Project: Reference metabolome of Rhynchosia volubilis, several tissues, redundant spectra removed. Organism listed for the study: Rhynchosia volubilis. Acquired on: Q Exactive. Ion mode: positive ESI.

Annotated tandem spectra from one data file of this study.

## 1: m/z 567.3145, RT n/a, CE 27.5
55.0551 (1, C4H7+), 57.0344 (1, C3H5O+), 67.0551 (5, C5H7+), 69.0705 (1, C5H9+), 79.0551 (2, C6H7+), 81.0342 (3, C5H5O+), 81.0706 (4, C6H9+), 83.0863 (1, C6H11+), 85.0292 (1, C4H5O2+), 91.0549 (2, C7H7+), 93.0703 (2, C7H9+), 95.0860 (1, C7H11+), 105.0703 (2, C8H9+), 107.0863 (1, C8H11+), 109.1019 (2, C8H13+), 119.0862 (1, C9H11+), 121.1015 (1, C9H13+), 131.0860 (1, C10H11+), 133.1012 (1, C10H13+), 147.1175 (1, C11H15+), 149.0964 (1, C10H13O+), 157.1014 (1, C12H13+), 233.1142 (1), 251.1266 (2, C12H20NaO4+), 283.1519 (12, C13H24NaO5+), 307.1530 (1, C15H24NaO5+), 339.1777 (6, C16H28NaO6+), 567.3147 (100, precursor)
What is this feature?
Ion C28H48NaO10+, likely [M+Na]+ of C28H48O10; structure open. (p = 0.94)

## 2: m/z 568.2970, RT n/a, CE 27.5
67.0550 (12, C5H7+), 70.0660 (41), 81.0705 (21, C6H9+), 83.0500 (13, C5H7O+), 85.0291 (30, C4H5O2+), 91.0548 (16, C7H7+), 93.0705 (14, C7H9+), 95.0498 (39, C6H7O+), 105.0704 (30, C8H9+), 107.0860 (25, C8H11+), 109.0653 (17, C7H9O+), 109.1016 (26, C8H13+), 119.0861 (21, C9H11+), 121.1015 (22, C9H13+), 131.0860 (19, C10H11+), 133.1014 (63, C10H13+), 135.1168 (12, C10H15+), 147.0440 (14, C9H7O2+), 147.1169 (19, C11H15+), 153.0913 (12, C9H13O2+), 167.0708 (15, C9H11O3+), 173.1328 (41, C13H17+), 175.0870 (13), 175.1483 (100, C13H19+), 191.1432 (45, C13H19O+), 209.1540 (60, C13H21O2+), 227.1638 (23, C13H23O3+), 427.0900 (12)
Identity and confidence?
Ion formula C25H46NO13+; adduct and structure open. (p = 1.00)

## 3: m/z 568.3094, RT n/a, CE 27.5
69.0707 (9, C5H9+), 70.0660 (11, C4H8N+), 83.0612 (4, C4H7N2+), 86.0971 (100, C5H12N+), 110.0717 (67, C5H8N3+), 112.0397 (10, C5H6NO2+), 143.1180 (8, C7H15N2O+), 156.0770 (77, C6H10N3O2+), 175.0868 (4, C10H11N2O+), 269.1610 (18, C12H21N4O3+), 272.1607 (8, C12H22N3O4+), 300.1558 (22, C13H22N3O5+), 568.3099 (36, precursor)
What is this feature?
Ion C25H42N7O8+, likely [M+H]+ of C25H41N7O8; structure open. (p = 0.95)

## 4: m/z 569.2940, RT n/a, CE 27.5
55.0551 (1, C4H7+), 67.0552 (1, C5H7+), 69.0343 (1, C4H5O+), 79.0549 (1, C6H7+), 81.0341 (1, C5H5O+), 81.0706 (2, C6H9+), 91.0549 (1, C7H7+), 93.0705 (1, C7H9+), 95.0501 (1, C6H7O+), 95.0861 (1, C7H11+), 105.0703 (1, C8H9+), 107.0863 (1, C8H11+), 109.1016 (1, C8H13+), 185.0429 (1, C6H10NaO5+), 203.0533 (1, C6H12NaO6+), 259.0789 (1, C9H16NaO7+), 301.1437 (1, C18H21O4+), 331.1006 (2, C12H20NaO9+), 333.1949 (1), 351.2033 (1), 387.1637 (1, C16H28NaO9+), 407.2419 (2, C21H36NaO6+), 441.2116 (3, C22H33O9+), 443.2265 (1, C20H36NaO9+), 499.2166 (1, C22H36NaO11+ loss of C5H10), 569.2940 (100, precursor)
What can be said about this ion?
Ion C27H46NaO11+, likely [M+Na]+ of C27H46O11; structure open. (p = 0.95)

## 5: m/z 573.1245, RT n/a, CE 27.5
121.0288 (17, C7H5O2+), 283.0597 (8, C16H11O5+), 294.0526 (7), 295.0603 (34, C17H11O5+), 297.0764 (13, C17H13O5+), 307.0603 (25, C18H11O5+), 308.0680 (8), 309.0751 (9), 321.0756 (11, C19H13O5+), 325.0707 (25, C18H13O6+), 337.0706 (21, C19H13O6+), 349.0711 (10, C20H13O6+), 353.0656 (7, C19H13O7+), 361.0719 (9, C21H13O6+), 377.0651 (6, C21H13O7+), 379.0822 (8, C21H15O7+), 391.0822 (8, C22H15O7+), 423.0713 (32, C22H15O9+), 435.0713 (8, C23H15O9+), 453.0821 (30, C23H17O10+), 477.0819 (24, C25H17O10+ loss of C2H8O4), 489.0820 (7, C26H17O10+ loss of CH8O4), 501.0819 (8, C27H17O10+ loss of H8O4), 507.0921 (10, C26H19O11+ loss of CH6O3), 519.0920 (19, C27H19O11+ loss of 3 H2O), 537.1033 (50, C27H21O12+ loss of 2 H2O), 555.1136 (100, C27H23O13+ loss of H2O), 573.1251 (10, precursor)
Identity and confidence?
Ion formula C27H25O14+; adduct and structure open. (p = 0.97)

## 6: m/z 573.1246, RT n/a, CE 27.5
121.0288 (48, C7H5O2+), 268.0732 (6), 283.0601 (11, C16H11O5+), 295.0602 (31, C17H11O5+), 296.0681 (7), 297.0760 (6, C17H13O5+), 307.0605 (16, C18H11O5+), 321.0761 (14, C19H13O5+), 323.0549 (9, C18H11O6+), 325.0706 (33, C18H13O6+), 337.0709 (7, C19H13O6+), 349.0342 (6), 349.0716 (7, C20H13O6+), 361.0708 (9, C21H13O6+), 377.0656 (6, C21H13O7+), 405.0594 (8), 407.0746 (7), 423.0713 (100, C22H15O9+), 435.0706 (24, C23H15O9+), 453.0820 (42, C23H17O10+), 463.1029 (7, C25H19O9+), 477.0823 (65, C25H17O10+ loss of C2H8O4), 489.0832 (12, C26H17O10+ loss of CH8O4), 501.0823 (25, C27H17O10+ loss of H8O4), 507.0928 (21, C26H19O11+ loss of CH6O3), 519.0931 (24, C27H19O11+ loss of 3 H2O), 537.1031 (24, C27H21O12+ loss of 2 H2O), 555.1138 (6, C27H23O13+ loss of H2O)
What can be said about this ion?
Ion formula C27H25O14+; adduct and structure open. (p = 0.92)

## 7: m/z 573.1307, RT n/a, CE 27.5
101.0090 (20), 119.0194 (24), 119.0496 (13), 131.0192 (11), 143.0191 (10, C2H7O7+), 145.0351 (14), 147.0442 (67, C9H7O2+), 157.0349 (24, C3H9O7+), 185.0299 (19), 199.0455 (9, C5H11O8+), 217.0564 (15), 223.0455 (11, C7H11O8+), 235.0665 (43), 241.0560 (14, C7H13O9+), 253.0772 (45), 265.0556 (11), 277.0773 (100), 279.0712 (10), 295.0878 (63), 303.0953 (17), 321.0666 (16), 339.0779 (9), 381.1036 (92), 399.1145 (42), 409.0837 (40), 427.0919 (11), 555.1193 (16, C20H18F3N8O8+ loss of H2O), 573.1313 (10, precursor)
Which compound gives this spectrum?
C20H20F3N8O9+ fits the precursor and fragments; [M+H]+ of C20H19F3N8O9. Structure not assigned.

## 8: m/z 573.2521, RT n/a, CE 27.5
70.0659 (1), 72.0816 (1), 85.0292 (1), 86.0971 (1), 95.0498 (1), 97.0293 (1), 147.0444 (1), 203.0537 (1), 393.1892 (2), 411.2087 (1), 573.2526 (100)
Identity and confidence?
No confident match or formula.

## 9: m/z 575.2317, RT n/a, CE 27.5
185.0421 (6, C6H10NaO5+), 251.1257 (70, C12H20NaO4+), 413.1787 (100, C18H30NaO9+), 575.2306 (53, precursor)
What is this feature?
Ion C24H40NaO14+, likely [M+Na]+ of C24H40O14; structure open. (p = 0.98)

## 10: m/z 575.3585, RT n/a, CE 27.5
55.0187 (25, C3H3O+), 55.0551 (54, C4H7+), 67.0551 (79, C5H7+), 69.0707 (28, C5H9+), 79.0550 (71, C6H7+), 81.0342 (72, C5H5O+), 81.0706 (100, C6H9+), 83.0499 (24, C5H7O+), 83.0862 (36, C6H11+), 91.0549 (57, C7H7+), 93.0705 (50, C7H9+), 95.0497 (44, C6H7O+), 95.0862 (32, C7H11+), 97.1018 (25, C7H13+), 105.0705 (46, C8H9+), 107.0496 (25, C7H7O+), 107.0860 (33, C8H11+), 109.1016 (25, C8H13+), 119.0860 (39, C9H11+), 123.0807 (30, C8H11O+), 125.0963 (28, C8H13O+), 131.0857 (26, C10H11+), 163.1118 (24, C11H15O+), 219.1379 (25, C14H19O2+), 267.1589 (27, C15H23O4+), 291.1955 (49, C18H27O3+), 557.3474 (53, C33H49O7+ loss of H2O), 575.3585 (42, precursor)
Which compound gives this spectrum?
Ion formula C33H51O8+; adduct and structure open. (p = 0.93)

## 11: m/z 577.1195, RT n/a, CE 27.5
162.0314 (25, C9H6O3+•), 228.0419 (7), 256.0369 (6), 271.0603 (7, C15H11O5+), 297.0396 (4, C16H9O6+), 299.0553 (9, C16H11O6+), 314.0422 (21, C16H10O7+•), 329.0656 (100, C17H13O7+)
Annotation?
Ion C26H25O15+, likely [M+H]+ of C26H24O15; structure open. (p = 0.97)

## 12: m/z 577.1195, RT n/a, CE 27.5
284.0319 (5), 313.0348 (5, C16H9O7+), 314.0423 (48, C16H10O7+•), 329.0657 (100, C17H13O7+)
What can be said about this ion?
Ion C26H25O15+, likely [M+H]+ of C26H24O15; structure open. (p = 0.96)

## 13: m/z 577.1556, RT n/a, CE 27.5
121.0287 (33, C7H5O2+), 283.0601 (20, C16H11O5+), 295.0602 (100, C17H11O5+), 297.0756 (27, C17H13O5+), 307.0602 (79, C18H11O5+), 309.0753 (21), 321.0758 (41, C19H13O5+), 325.0706 (74, C18H13O6+), 335.0911 (28, C20H15O5+), 337.0702 (43), 349.0710 (32, C20H13O6+), 361.0713 (18), 363.0866 (18), 379.0811 (19, C21H15O7+), 391.0812 (51), 409.0919 (59, C22H17O8+), 421.0914 (23), 427.1031 (30, C22H19O9+), 439.1028 (39, C23H19O9+), 457.1130 (40, C23H21O10+), 463.1012 (18), 481.1132 (64, C25H21O10+ loss of C2H8O4), 493.1137 (21, C26H21O10+ loss of CH8O4), 505.1128 (25, C27H21O10+ loss of H8O4), 511.1244 (24, C26H23O11+ loss of CH6O3), 523.1241 (32, C27H23O11+ loss of 3 H2O), 541.1339 (44, C27H25O12+ loss of 2 H2O), 559.1458 (19, C27H27O13+ loss of H2O)
Annotation?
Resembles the [M+H]+ spectrum of Vicenin 2 (O=c1cc(-c2ccc(O)cc2)oc2c(C3OC(CO)C(O)C(O)C3O)c(O)c(C3OC(CO)C(O)C(O)C3O)c(O)c12, m/z 595.1657); the precursor differs by -H2O. (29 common, 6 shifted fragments) Ion formula C27H29O14+. The scaffold is a hypothesis.

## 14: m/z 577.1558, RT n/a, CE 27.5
121.0288 (38, C7H5O2+), 295.0603 (96, C17H11O5+), 297.0757 (19, C17H13O5+), 307.0602 (66, C18H11O5+), 308.0681 (23, C18H12O5+•), 309.0754 (24, C18H13O5+), 321.0758 (46, C19H13O5+), 325.0709 (100, C18H13O6+), 335.0916 (20, C20H15O5+), 337.0708 (55, C19H13O6+), 347.0918 (16, C21H15O5+), 349.0710 (46, C20H13O6+), 351.0869 (25, C20H15O6+), 363.0865 (19), 375.0881 (22), 379.0821 (31, C21H15O7+), 391.0822 (39), 393.0978 (20), 403.0801 (21), 409.0921 (25, C22H17O8+), 421.0924 (60), 427.1030 (26, C22H19O9+), 439.1027 (99, C23H19O9+), 457.1135 (30, C23H21O10+), 481.1136 (17, C25H21O10+ loss of C2H8O4), 523.1236 (30, C27H23O11+ loss of 3 H2O), 541.1343 (42, C27H25O12+ loss of 2 H2O), 559.1456 (28, C27H27O13+ loss of H2O)
Identity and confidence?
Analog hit: Vicenin 2 | O=c1cc(-c2ccc(O)cc2)oc2c(C3OC(CO)C(O)C(O)C3O)c(O)c(C3OC(CO)C(O)C(O)C3O)c(O)c12 | [M+H]+ | delta -18.0106 | -H2O. 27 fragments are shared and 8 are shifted. Ion formula C27H29O14+. Most simply water lost: an anhydro form, or an in-source dehydration ion of the same compound, position undetermined. The link is tentative.

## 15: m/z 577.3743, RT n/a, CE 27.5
55.0552 (52, C4H7+), 67.0551 (96, C5H7+), 69.0707 (33, C5H9+), 79.0550 (63, C6H7+), 81.0707 (100, C6H9+), 83.0863 (29, C6H11+), 91.0548 (59, C7H7+), 93.0705 (68, C7H9+), 95.0862 (67, C7H11+), 97.1018 (31, C7H13+), 105.0704 (52, C8H9+), 107.0860 (42, C8H11+), 109.1017 (34, C8H13+), 117.0704 (21, C9H9+), 119.0860 (34, C9H11+), 121.1016 (27, C9H13+), 125.0965 (24, C8H13O+), 131.0858 (30, C10H11+), 133.1016 (34, C10H13+), 135.1171 (22, C10H15+), 145.1014 (23, C11H13+), 147.1168 (22, C11H15+), 227.1278 (20, C12H19O4+), 261.2217 (22, C18H29O+), 527.3742 (23), 541.3530 (30, C33H49O6+ loss of 2 H2O), 545.3840 (24), 559.3601 (31)
Which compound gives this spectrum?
Ion formula C33H53O8+; adduct and structure open. (p = 0.93)

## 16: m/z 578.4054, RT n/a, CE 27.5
55.0551 (10, C4H7+), 57.0345 (7, C3H5O+), 67.0551 (31, C5H7+), 69.0707 (11, C5H9+), 79.0550 (26, C6H7+), 81.0706 (31, C6H9+), 83.0862 (9, C6H11+), 91.0549 (12, C7H7+), 93.0706 (36, C7H9+), 95.0498 (5, C6H7O+), 95.0861 (37, C7H11+), 105.0704 (8, C8H9+), 107.0497 (4, C7H7O+), 107.0861 (20, C8H11+), 109.1019 (8, C8H13+), 117.0703 (5, C9H9+), 119.0860 (8, C9H11+), 121.1013 (15, C9H13+), 133.1015 (5, C10H13+), 135.1170 (27, C10H15+), 145.1015 (18, C11H13+), 163.1120 (28, C11H15O+), 181.1230 (4, C11H17O2+), 227.1281 (55, C12H19O4+), 261.2215 (6, C18H29O+), 283.1541 (37, C15H23O5+), 335.2583 (100, C21H35O3+), 543.3683 (51, C33H51O6+ loss of H2O + NH3)
What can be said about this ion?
Ion C33H56NO7+, likely [M+NH4]+ of C33H52O7; structure open. (p = 0.98)

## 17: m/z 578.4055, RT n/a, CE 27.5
55.0551 (20, C4H7+), 57.0343 (11, C3H5O+), 67.0551 (57, C5H7+), 69.0707 (15, C5H9+), 79.0550 (53, C6H7+), 81.0706 (52, C6H9+), 83.0861 (11, C6H11+), 91.0549 (21, C7H7+), 93.0706 (60, C7H9+), 95.0497 (8, C6H7O+), 95.0862 (72, C7H11+), 97.0651 (8, C6H9O+), 105.0705 (14, C8H9+), 107.0496 (9, C7H7O+), 107.0861 (38, C8H11+), 109.1014 (11, C8H13+), 117.0701 (11, C9H9+), 119.0862 (19, C9H11+), 121.1017 (24, C9H13+), 133.1014 (7, C10H13+), 135.1170 (64, C10H15+), 145.1013 (33, C11H13+), 163.1119 (64, C11H15O+), 181.1227 (9, C11H17O2+), 227.1280 (100, C12H19O4+), 283.1540 (68, C15H23O5+), 335.2583 (100, C21H35O3+), 543.3688 (60, C33H51O6+ loss of H2O + NH3)
What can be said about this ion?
Ion C33H56NO7+, likely [M+NH4]+ of C33H52O7; structure open. (p = 0.98)

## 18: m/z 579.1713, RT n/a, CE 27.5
57.0344 (5, C3H5O+), 69.0344 (15, C4H5O+), 84.0815 (5), 85.0291 (12, C4H5O2+), 87.0447 (7, C4H7O2+), 97.0290 (8), 115.0395 (4), 167.0701 (4), 253.0870 (5, C16H13O3+), 281.0811 (11, C17H13O4+), 285.0762 (5, C16H13O5+), 295.0962 (5, C18H15O4+), 297.0759 (78, C17H13O5+), 298.0835 (5), 309.0764 (14, C18H13O5+), 323.0910 (22, C19H15O5+), 327.0865 (100, C18H15O6+), 337.1071 (7, C20H17O5+), 351.0866 (46, C20H15O6+), 363.0862 (11), 375.0864 (11), 381.0976 (21, C21H17O7+), 393.0969 (22), 411.1079 (18, C22H19O8+), 429.1185 (28, C22H21O9+), 447.1297 (14, C22H23O10+)
What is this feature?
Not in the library, but it fragments like Isovitexin 2''-O-arabinoside (O=c1cc(-c2ccc(O)cc2)oc2cc(O)c(C3OC(CO)C(O)C(O)C3OC3OCC(O)C(O)C3O)c(O)c12) offset by +14.0157 = +CH2. (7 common, 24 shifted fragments) Likely C27H30O14, observed as [M+H]+. Likely change: one more CH2 (methylated form or homolog). The scaffold is a hypothesis.

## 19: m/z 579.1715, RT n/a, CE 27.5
57.0344 (4, C3H5O+), 69.0343 (10, C4H5O+), 85.0291 (9, C4H5O2+), 97.0289 (5, C5H5O2+), 167.0709 (4), 267.0654 (8, C16H11O4+), 283.0608 (5, C16H11O5+), 285.0761 (7, C16H13O5+), 297.0759 (61, C17H13O5+), 298.0837 (11, C17H14O5+•), 309.0757 (14, C18H13O5+), 311.0913 (6, C18H15O5+), 323.0920 (5, C19H15O5+), 327.0865 (100, C18H15O6+), 337.1074 (12, C20H17O5+), 351.0862 (27, C20H15O6+), 365.1030 (6, C21H17O6+), 381.0969 (13, C21H17O7+), 393.0963 (9), 411.1072 (18, C22H19O8+), 429.1189 (33, C22H21O9+), 447.1291 (84, C22H23O10+)
Best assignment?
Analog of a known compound (O=c1c(-c2ccc(O)cc2)coc2c(C3OC(CO)C(O)C(OC4OCC(O)C(O)C4O)C3O)c(O)cc(O)c12); mass difference +14.0157, +CH2. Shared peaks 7, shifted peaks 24. Ion C27H31O14+, neutral C27H30O14. Reads as one more CH2 (methylated form or homolog).

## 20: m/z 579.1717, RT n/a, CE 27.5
270.0525 (4), 285.0760 (100, C16H13O5+), 447.1288 (5, C22H23O10+)
Identity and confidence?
Ion C27H31O14+, likely [M+H]+ of C27H30O14; structure open. (p = 0.99).
Structure candidates for C27H30O14 [M+H]+, most likely first: Lanceolarin, COc1ccc(-c2coc3cc(OC4OC(COC5OCC(O)(CO)C5O)C(O)C(O)C4O)cc(O)c3c2=O)cc1 (0.07); COc1ccc(-c2coc3cc(OC4OC(CO)C(O)C(O)C4OC4OCC(O)(CO)C4O)cc(O)c3c2=O)cc1 (0.03); something else (0.90)

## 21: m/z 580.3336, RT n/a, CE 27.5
55.0551 (16, C4H7+), 67.0551 (28, C5H7+), 69.0707 (20, C5H9+), 70.0658 (10), 79.0551 (13, C6H7+), 81.0706 (47, C6H9+), 85.0291 (16, C4H5O2+), 91.0548 (29, C7H7+), 93.0705 (78, C7H9+), 95.0861 (67, C7H11+), 105.0704 (74, C8H9+), 107.0860 (69, C8H11+), 109.1016 (87, C8H13+), 119.0859 (48, C9H11+), 121.1015 (37, C9H13+), 123.1172 (19, C9H15+), 127.0391 (6, C6H7O3+), 133.1014 (39, C10H13+), 135.1170 (64, C10H15+), 145.0285 (7, C9H5O2+), 145.0495 (7, C6H9O4+), 147.1170 (70, C11H15+), 149.1328 (8, C11H17+), 161.1328 (22, C12H17+), 175.1482 (9, C13H19+), 177.0551 (9, C10H9O3+), 203.1797 (100, C15H23+), 221.1905 (13, C15H25O+)
What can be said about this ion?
Ion C27H50NO12+, likely [M+NH4]+ of C27H46O12; structure open. (p = 0.98)

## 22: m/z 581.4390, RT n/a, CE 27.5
54.0490 (1), 80.9282 (1), 81.0708 (1, C6H9+), 95.0861 (1, C7H11+), 152.1118 (1), 283.1892 (1, C14H28NaO4+), 293.2096 (2, C16H30NaO3+), 311.2197 (7, C16H32NaO4+), 339.2511 (3, C18H36NaO4+), 521.1341 (1), 581.4391 (100, precursor)
Best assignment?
Ion C32H62NaO7+, likely [M+Na]+ of C32H62O7; structure open. (p = 0.91)
